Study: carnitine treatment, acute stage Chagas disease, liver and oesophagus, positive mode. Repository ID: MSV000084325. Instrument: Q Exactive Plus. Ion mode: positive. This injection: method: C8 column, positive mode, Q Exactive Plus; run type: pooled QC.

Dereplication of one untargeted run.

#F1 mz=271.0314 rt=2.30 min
65.0391 (8)(C5H5+) 68.0500 (7) 92.0497 (39)(C6H6N+ (loss of C3H5N3O2S2)) 93.0529 (2) 108.0445 (61)(C6H6NO+ (loss of C3H5N3OS2)) 109.0477 (4) 110.0601 (8)(C6H8NO+ (loss of C3H3N3OS2)) 116.0277 (4)(C3H6N3S+ (loss of C6H5NO2S)) 156.0110 (100)(C6H6NO2S+ (loss of C3H5N3S)) 157.0146 (6) 271.0309 (21)(C9H11N4O2S2+ precursor)
-> [M+H]+, C9H10N4O2S2, Cc1nnc(NS(=O)(=O)c2ccc(N)cc2)s1, sulfamethizole [level 2]. Compound class: Benzenoids > Benzene and substituted derivatives.

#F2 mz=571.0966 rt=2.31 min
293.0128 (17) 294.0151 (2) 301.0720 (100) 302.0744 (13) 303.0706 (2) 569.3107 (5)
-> No annotation.

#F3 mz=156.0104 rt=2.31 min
65.0391 (46)(C5H5+ (loss of CHNO2S)) 66.0424 (2) 68.0500 (17)(C4H6N+ (loss of C2O2S)) 72.9376 (7) 78.0343 (2) 79.0182 (3) 80.0499 (6)(C5H6N+ (loss of CO2S)) 92.0497 (92)(C6H6N+ (loss of O2S)) 93.0531 (5) 96.0446 (3) 108.0445 (100)(C6H6NO+ (loss of OS)) 109.0477 (5) 110.0601 (28) 113.9637 (9)(C3NO2S+ (loss of C3H6)) 156.0110 (8)(C6H6NO2S+ precursor)
-> [M+H-H2O]+ of C6H7NO3S: Sulfanilic acid, Nc1ccc(S(=O)(=O)O)cc1. Likely class: Benzene and substituted derivatives. (p = 0.98).
Possible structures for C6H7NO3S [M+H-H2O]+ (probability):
Sulfanilic acid, Nc1ccc(S(=O)(=O)O)cc1: 0.98
other: 0.02

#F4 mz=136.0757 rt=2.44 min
67.0547 (3) 79.0547 (6)(C6H7+ (loss of C2H3NO)) 80.0499 (2) 81.0702 (5)(C6H9+ (loss of C2HNO)) 91.0545 (100)(C7H7+ (loss of CH3NO)) 92.0497 (2) 92.0577 (8) 93.0700 (4) 94.0653 (3) 95.0495 (4) 95.0860 (3) 107.0493 (2) 108.0810 (2) 109.0648 (5)(C7H9O+ (loss of HCN)) 110.0602 (12)(C6H8NO+ (loss of C2H2)) 118.0652 (19)(C8H8N+ (loss of H2O)) 119.0353 (3) 119.0489 (3) 120.0447 (5)(C7H6NO+ (loss of CH4)) 128.9505 (3) 134.0607 (3) 134.0714 (5) 136.0756 (26)(C8H10NO+ precursor)
-> The ion is C8H10NO+. (p = 1.00)

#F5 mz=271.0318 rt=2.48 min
65.0391 (7)(C5H5+) 68.0500 (8) 92.0497 (32)(C6H6N+ (loss of C3H5N3O2S2)) 108.0445 (57)(C6H6NO+ (loss of C3H5N3OS2)) 109.0478 (2) 110.0601 (7)(C6H8NO+ (loss of C3H3N3OS2)) 116.0275 (4)(C3H6N3S+ (loss of C6H5NO2S)) 156.0110 (100)(C6H6NO2S+ (loss of C3H5N3S)) 157.0146 (7) 269.1348 (3) 271.0308 (21)(C9H11N4O2S2+ precursor)
-> [M+H]+ of sulfamethizole (C9H10N4O2S2); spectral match. Cc1nnc(NS(=O)(=O)c2ccc(N)cc2)s1 Stereochemistry is not determined. (Benzenoids / Benzene and substituted derivatives)

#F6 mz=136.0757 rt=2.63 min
67.0547 (5)(C5H7+ (loss of C3H3NO)) 79.0546 (5)(C6H7+ (loss of C2H3NO)) 80.0498 (2) 81.0703 (6)(C6H9+ (loss of C2HNO)) 91.0545 (100)(C7H7+ (loss of CH3NO)) 92.0497 (2) 92.0578 (8) 93.0700 (3) 94.0406 (2) 94.0653 (3) 95.0495 (3) 95.0856 (5) 107.0494 (2) 107.0857 (3) 108.0809 (2) 109.0648 (6)(C7H9O+ (loss of HCN)) 109.0760 (3) 110.0602 (11)(C6H8NO+ (loss of C2H2)) 118.0651 (20)(C8H8N+ (loss of H2O)) 119.0353 (4) 119.0489 (4) 120.0442 (5)(C7H6NO+ (loss of CH4)) 121.0288 (2) 134.0600 (4) 134.0710 (3) 136.0753 (27)(C8H10NO+ precursor)
-> The ion is C8H10NO+. (p = 1.00)

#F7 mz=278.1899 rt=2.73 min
58.0658 (4)(C3H8N+) 84.0811 (11)(C5H10N+ (loss of C15H14)) 91.0545 (47)(C7H7+ (loss of C13H17N)) 92.0578 (3) 105.0700 (33)(C8H9+ (loss of C12H15N)) 106.0733 (3) 108.0443 (2) 115.0542 (2)(C9H7+ (loss of C11H17N)) 117.0699 (32)(C9H9+ (loss of C11H15N)) 118.0732 (3) 124.0872 (3) 129.0696 (5)(C10H9+ (loss of C10H15N)) 141.0695 (2)(C11H9+ (loss of C9H15N)) 155.0852 (9)(C12H11+ (loss of C8H13N)) 156.0109 (2) 178.0774 (4) 179.0854 (7)(C14H11+ (loss of C6H13N)) 191.0852 (19)(C15H11+ (loss of C5H13N)) 192.0896 (4) 193.1009 (3)(C15H13+ (loss of C5H11N)) 203.0854 (4) 204.0430 (4) 204.0931 (4) 205.1007 (10)(C16H13+ (loss of C4H11N)) 206.1048 (1) 218.1086 (11)(C17H14+•) 219.1122 (2) 233.1319 (28)(C18H17+ (loss of C2H7N)) 234.1353 (5) 278.1895 (100)(C20H24N+ precursor)
-> The ion is C20H24N+. Likely class: Dibenzocycloheptenes. (p = 1.00)

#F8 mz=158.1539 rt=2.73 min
55.0549 (1) 56.9654 (1) 57.0705 (15)(C4H9+ (loss of C5H11NO)) 69.0704 (3)(C5H9+ (loss of C4H11NO)) 70.0656 (2)(C4H8N+ (loss of C5H12O)) 72.0447 (1) 72.0812 (3)(C4H10N+ (loss of C5H10O)) 74.0241 (2) 74.0605 (1) 74.9380 (2) 76.9334 (1) 84.0812 (2)(C5H10N+ (loss of C4H10O)) 86.0968 (2)(C5H12N+ (loss of C4H8O)) 95.0494 (1) 97.0650 (1) 102.0915 (39)(C5H12NO+ (loss of C4H8)) 103.0948 (2) 112.0760 (2) 112.1121 (2)(C7H14N+ (loss of C2H6O)) 113.0598 (1) 114.0916 (2)(C6H12NO+ (loss of C3H8)) 115.9641 (4) 116.0703 (1) 116.1069 (1) 117.9594 (1) 158.1536 (100)(C9H20NO+ precursor)
-> Likely formula C9H19NO ([M+H]+, ion C9H20NO+). (p = 0.92)

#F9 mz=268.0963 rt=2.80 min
184.1117 (33)(C13H14N+ (loss of C3O3)) 185.1151 (4) 196.1118 (1) 212.1064 (27)(C14H14NO+ (loss of C2O2)) 213.1098 (4) 240.1012 (1) 268.0959 (100)(C16H14NO3+ precursor)
-> The ion is C16H14NO3+. Likely class: Coumarins and derivatives. May be an in-source fragment. (p = 0.99)

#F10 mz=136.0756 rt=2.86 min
67.0548 (3) 79.0547 (5)(C6H7+ (loss of C2H3NO)) 80.0499 (2) 81.0703 (7)(C6H9+ (loss of C2HNO)) 91.0545 (100)(C7H7+ (loss of CH3NO)) 92.0579 (8) 93.0701 (4)(C7H9+ (loss of HNCO)) 94.0404 (3) 94.0654 (3) 95.0859 (3) 107.0495 (2) 107.0859 (3) 108.0446 (2) 108.0811 (3) 109.0648 (5)(C7H9O+ (loss of HCN)) 109.0759 (4) 110.0601 (11)(C6H8NO+ (loss of C2H2)) 118.0651 (16)(C8H8N+ (loss of H2O)) 119.0352 (7) 119.0488 (4) 119.0855 (3) 120.0447 (5)(C7H6NO+ (loss of CH4)) 134.0607 (3) 134.0711 (4) 136.0753 (26)(C8H10NO+ precursor)
-> The ion is C8H10NO+. (p = 1.00)

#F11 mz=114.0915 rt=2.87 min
58.0658 (1) 60.0450 (1) 67.0548 (1) 68.0500 (8)(C4H6N+ (loss of C2H6O)) 69.0340 (5)(C4H5O+ (loss of C2H7N)) 69.0704 (9)(C5H9+ (loss of CH3NO)) 70.0292 (17)(C3H4NO+ (loss of C3H8)) 70.0656 (40)(C4H8N+ (loss of C2H4O)) 71.0497 (2)(C4H7O+ (loss of C2H5N)) 72.0812 (2)(C4H10N+ (loss of C2H2O)) 72.9376 (4) 74.0241 (2) 79.0547 (8)(C6H7+ (loss of H2O + NH3)) 81.9963 (1) 84.0811 (2)(C5H10N+ (loss of CH2O)) 86.0603 (3)(C4H8NO+ (loss of C2H4)) 88.0760 (1) 91.0013 (4) 91.9996 (2) 92.9993 (1) 95.0242 (1) 96.0083 (8) 96.0446 (1) 96.0810 (6)(C6H10N+ (loss of H2O)) 97.0651 (2)(C6H9O+ (loss of NH3)) 112.0504 (1) 112.0759 (2) 114.0914 (100)(C6H12NO+ precursor)
-> The ion is C6H12NO+. (p = 0.93)

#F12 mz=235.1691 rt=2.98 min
55.0550 (7)(C4H7+ (loss of C11H16O2)) 57.0705 (51)(C4H9+ (loss of C11H14O2)) 67.0547 (3)(C5H7+ (loss of C10H16O2)) 69.0703 (5)(C5H9+ (loss of C10H14O2)) 81.0702 (9)(C6H9+ (loss of C9H14O2)) 88.0218 (5) 89.0599 (11) 91.0544 (10)(C7H7+ (loss of C8H16O2)) 92.0578 (4) 93.0702 (5)(C7H9+ (loss of C8H14O2)) 95.0858 (13)(C7H11+ (loss of C8H12O2)) 105.0700 (9)(C8H9+ (loss of C7H14O2)) 107.0855 (5)(C8H11+ (loss of C7H12O2)) 109.1013 (7)(C8H13+ (loss of C7H10O2)) 119.0855 (6)(C9H11+ (loss of C6H12O2)) 121.1013 (4)(C9H13+ (loss of C6H10O2)) 122.0599 (4) 133.1004 (5)(C10H13+ (loss of C5H10O2)) 135.1167 (4)(C10H15+ (loss of C5H8O2)) 145.1217 (5)(C8H17O2+ (loss of C7H6)) 163.1324 (4) 170.9138 (5) 179.1062 (22)(C11H15O2+ (loss of C4H8)) 187.8829 (6) 188.9243 (9) 189.8806 (5) 193.9297 (12) 202.0764 (4) 210.8985 (4) 211.9398 (10) 212.8965 (6) 213.0113 (14) 217.1010 (11) 217.1942 (5) 219.1950 (8) 235.1686 (100)(C15H23O2+ precursor)
-> The ion is C15H23O2+. (p = 0.99)

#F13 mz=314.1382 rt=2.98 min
91.0546 (4)(C7H7+) 184.1117 (7)(C13H14N+ (loss of C5H6O4)) 212.1066 (13)(C14H14NO+ (loss of C4H6O3)) 213.1103 (2) 268.0960 (100)(C16H14NO3+ (loss of C2H6O)) 269.0993 (17) 286.1065 (19)(C16H16NO4+ (loss of C2H4)) 287.1102 (3) 314.1372 (2)(C18H20NO4+ precursor)
-> The ion is C18H20NO4+. Likely class: Coumarins and derivatives. (p = 1.00)

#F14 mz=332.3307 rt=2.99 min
57.0704 (2) 58.0658 (39)(C3H8N+) 91.0545 (100)(C7H7+) 92.0579 (7) 95.0858 (2) 135.1165 (2) 240.2678 (22)(C16H34N+ (loss of C7H8)) 241.2711 (4) 332.3301 (95)(C23H42N+ precursor)
-> The ion is C23H42N+. Likely class: Benzene and substituted derivatives. (p = 1.00)

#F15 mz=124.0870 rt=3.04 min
53.0393 (1)(C4H5+ (loss of C2H5N3)) 67.0547 (1)(C5H7+ (loss of CH3N3)) 69.9688 (2) 79.0546 (1) 80.0499 (14)(C5H6N+ (loss of CH4N2)) 81.0703 (1) 82.0655 (1)(C5H8N+ (loss of CH2N2)) 83.0607 (9)(C4H7N2+ (loss of C2H3N)) 84.0448 (1) 84.0560 (1)(C3H6N3+ (loss of C3H4)) 95.0494 (6) 96.0447 (9) 105.0702 (2) 106.0289 (1) 107.0605 (4)(C6H7N2+ (loss of NH3)) 108.0444 (1) 122.0602 (1) 122.0965 (1) 124.0869 (100)(C6H10N3+ precursor)
-> The ion is C6H10N3+. (p = 1.00)

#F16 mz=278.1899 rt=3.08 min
57.0704 (1) 58.0657 (4)(C3H8N+) 84.0812 (11)(C5H10N+ (loss of C15H14)) 91.0545 (45)(C7H7+ (loss of C13H17N)) 92.0497 (4)(C6H6N+ (loss of C14H18)) 92.0579 (3) 105.0700 (34)(C8H9+ (loss of C12H15N)) 106.0731 (3) 108.0446 (6) 115.0541 (3)(C9H7+ (loss of C11H17N)) 117.0699 (32)(C9H9+ (loss of C11H15N)) 118.0734 (2) 122.0711 (2) 124.0869 (9) 129.0696 (5)(C10H9+ (loss of C10H15N)) 141.0695 (2) 149.0230 (9) 155.0852 (10)(C12H11+ (loss of C8H13N)) 156.0110 (5) 178.0774 (5)(C14H10+•) 179.0852 (6)(C14H11+ (loss of C6H13N)) 191.0852 (20)(C15H11+ (loss of C5H13N)) 192.0900 (4) 193.1014 (3)(C15H13+ (loss of C5H11N)) 203.0851 (4) 204.0436 (9) 204.0932 (4) 205.1008 (10)(C16H13+ (loss of C4H11N)) 218.1086 (12)(C17H14+•) 219.1119 (2) 233.1319 (28)(C18H17+ (loss of C2H7N)) 234.1353 (5) 278.1895 (100)(C20H24N+ precursor)
-> The ion is C20H24N+. Likely class: Dibenzocycloheptenes. (p = 1.00)

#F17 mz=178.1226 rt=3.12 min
56.9656 (8) 57.0705 (3)(C4H9+ (loss of C7H7NO)) 58.0658 (29)(C3H8N+ (loss of C8H8O)) 67.0547 (8)(C5H7+ (loss of C6H9NO)) 69.9575 (8) 73.0288 (7) 79.0546 (6)(C6H7+ (loss of C5H9NO)) 81.0703 (9)(C6H9+ (loss of C5H7NO)) 88.0219 (39) 91.0545 (56)(C7H7+ (loss of C4H9NO)) 93.0704 (12)(C7H9+ (loss of C4H7NO)) 95.0859 (13)(C7H11+ (loss of C4H5NO)) 96.9379 (8) 105.0702 (16)(C8H9+ (loss of C3H7NO)) 107.0857 (14)(C8H11+ (loss of C3H5NO)) 109.1013 (8)(C8H13+ (loss of C3H3NO)) 118.0863 (13) 119.0491 (65)(C8H7O+ (loss of C3H9N)) 119.0854 (8)(C9H11+ (loss of C2H5NO)) 120.0523 (6) 120.0808 (8)(C8H10N+ (loss of C3H6O)) 121.1010 (11)(C9H13+ (loss of C2H3NO)) 131.0852 (6)(C10H11+ (loss of CH5NO)) 132.0811 (3)(C9H10N+ (loss of C2H6O)) 133.1009 (6)(C10H13+ (loss of CH3NO)) 134.0968 (5)(C9H12N+ (loss of C2H4O)) 135.0806 (4)(C9H11O+ (loss of C2H5N)) 136.0215 (3) 136.0614 (4) 137.9638 (6) 140.9509 (4) 149.0229 (26) 155.9743 (19) 161.0587 (8) 164.0398 (8) 178.1221 (100)(C11H16NO+ precursor)
-> Likely formula C11H15NO ([M+H]+, ion C11H16NO+). (p = 0.92).
Possible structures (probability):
Deterenol, CC(C)NCC(O)c1ccc(O)cc1 as [M+H-H2O]+: 0.07
2,3-dimethyl-3,4,5,6-tetrahydroisoquinolin-1-one, CC1CC2=C(C=CCC2)C(=O)N1C as [M+H]+: 0.03
other: 0.90

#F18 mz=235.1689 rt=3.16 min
55.0549 (7)(C4H7+ (loss of C11H16O2)) 57.0706 (45)(C4H9+ (loss of C11H14O2)) 67.0547 (6)(C5H7+ (loss of C10H16O2)) 69.0705 (5)(C5H9+ (loss of C10H14O2)) 79.0545 (2)(C6H7+ (loss of C9H16O2)) 81.0701 (9)(C6H9+ (loss of C9H14O2)) 87.0443 (4)(C4H7O2+ (loss of C11H16)) 88.0220 (4) 91.0546 (10)(C7H7+ (loss of C8H16O2)) 92.0578 (3) 93.0701 (5)(C7H9+ (loss of C8H14O2)) 95.0856 (10)(C7H11+ (loss of C8H12O2)) 100.0761 (3) 105.0698 (6)(C8H9+ (loss of C7H14O2)) 107.0858 (4)(C8H11+ (loss of C7H12O2)) 109.1012 (5)(C8H13+ (loss of C7H10O2)) 119.0855 (5)(C9H11+ (loss of C6H12O2)) 121.1011 (5)(C9H13+ (loss of C6H10O2)) 123.0442 (2)(C7H7O2+ (loss of C8H16)) 133.1013 (4)(C10H13+ (loss of C5H10O2)) 172.9767 (2) 177.1263 (2) 179.1063 (19)(C11H15O2+ (loss of C4H8)) 187.8829 (9) 189.8808 (10) 193.9293 (7) 195.0870 (5) 210.8983 (7) 211.9394 (2) 212.8963 (7) 213.0118 (11) 217.1002 (2) 217.1940 (2) 219.1384 (2)(C14H19O2+ (loss of CH4)) 233.1899 (10) 235.1687 (100)(C15H23O2+ precursor)
-> The ion is C15H23O2+. (p = 1.00)
